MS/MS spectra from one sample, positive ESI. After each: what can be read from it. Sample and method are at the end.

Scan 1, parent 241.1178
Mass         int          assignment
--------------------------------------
223.1077     100          C11H15N2O3+ loss of H2O
163.0865     46           C9H11N2O+ loss of C2H6O3
208.0842     28           C10H12N2O3+•
151.0866     26           C8H11N2O+ loss of C3H6O3
149.0709     21           C8H9N2O+ loss of C3H8O3
211.1078     11           C10H15N2O3+ loss of CH2O
181.0972     11           C9H13N2O2+ loss of C2H4O2
241.1189     8            precursor
166.0738     5
136.0632     5
176.0581     5
148.0632     4
205.1224     2
125.0964     2
Which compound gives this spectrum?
Likely formula C11H16N2O4 ([M+H]+, ion C11H17N2O4+). Confidence 0.98. Observed at 13.4 min.

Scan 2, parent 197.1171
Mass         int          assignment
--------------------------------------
179.1065     100          C11H15O2+ loss of H2O
197.1151     82           precursor
135.1168     56           C10H15+ loss of CH2O3
133.1012     44
107.0858     37           C8H11+ loss of C3H6O3
161.0960     32           C11H13O+ loss of 2 H2O
137.0961     17           C9H13O+ loss of C2H4O2
137.0597     16           C8H9O2+ loss of C3H8O
93.0703      15           C7H9+
105.0703     13           C8H9+ loss of C3H8O3
151.1117     12           C10H15O+ loss of CH2O2
95.0860      9            C7H11+
91.0547      9            C7H7+
119.0857     9            C9H11+ loss of C2H6O3
Best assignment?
[M+H]+, C11H16O3, O=C1C=C2C(C)(C)CC(O)CC2(C)O1, Loliolide [level 2]. Class: Benzofurans. Observed at 13.5 min.

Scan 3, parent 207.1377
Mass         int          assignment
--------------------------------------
207.1379     100          precursor
189.1275     53           C13H17O+ loss of H2O
105.0703     37           C8H9+
119.0858     32           C9H11+ loss of C4H8O2
80.9486      31
147.0803     30           C10H11O+ loss of C3H8O
85.0290      28           C4H5O2+
147.1165     27           C11H15+ loss of C2H4O2
125.0962     26           C8H13O+ loss of C5H6O
149.0961     24           C10H13O+ loss of C3H6O
123.0806     24           C8H11O+ loss of C5H8O
107.0858     21           C8H11+
161.1325     20           C12H17+ loss of CH2O2
189.0910     20
Best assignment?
Likely formula C13H18O2 ([M+H]+, ion C13H19O2+). Confidence 0.75. Observed at 13.5 min.

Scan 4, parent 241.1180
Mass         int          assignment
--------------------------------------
223.1078     100          C11H15N2O3+ loss of H2O
163.0866     43           C9H11N2O+ loss of C2H6O3
208.0842     28           C10H12N2O3+•
151.0866     25           C8H11N2O+ loss of C3H6O3
149.0710     21           C8H9N2O+ loss of C3H8O3
211.1077     12           C10H15N2O3+ loss of CH2O
181.0974     10           C9H13N2O2+ loss of C2H4O2
241.1193     9            precursor
166.0737     6
136.0632     5
176.0580     4
148.0632     3
107.0860     2
Annotation?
Likely formula C11H16N2O4 ([M+H]+, ion C11H17N2O4+). Confidence 0.98. Observed at 13.5 min.

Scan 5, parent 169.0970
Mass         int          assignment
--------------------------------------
154.0737     100          C7H10N2O2+•
169.0974     58           precursor
109.0652     24           C7H9O+ loss of CH4N2O
124.1124     19
125.1075     19           C7H13N2+ loss of CO2
81.0705      15           C6H9+ loss of C2H4N2O2
123.0807     12
151.0868     9            C8H11N2O+ loss of H2O
126.1278     7
95.0860      7            C7H11+ loss of CH2N2O2
109.1015     7
151.0752     7
86.9563      6
152.0704     5            C8H10NO2+ loss of NH3
Annotation?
Likely formula C8H12N2O2 ([M+H]+, ion C8H13N2O2+). Confidence 0.88. Observed at 13.5 min.

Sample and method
Source given for the study: environmental samples
Acquired on: Q Exactive
Study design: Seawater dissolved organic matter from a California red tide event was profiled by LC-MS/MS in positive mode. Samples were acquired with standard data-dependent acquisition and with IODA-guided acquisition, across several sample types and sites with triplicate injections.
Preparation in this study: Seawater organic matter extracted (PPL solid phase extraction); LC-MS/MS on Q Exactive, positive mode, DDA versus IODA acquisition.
Material: seawater dissolved organic matter
Method: IODA acquisition, positive mode
Data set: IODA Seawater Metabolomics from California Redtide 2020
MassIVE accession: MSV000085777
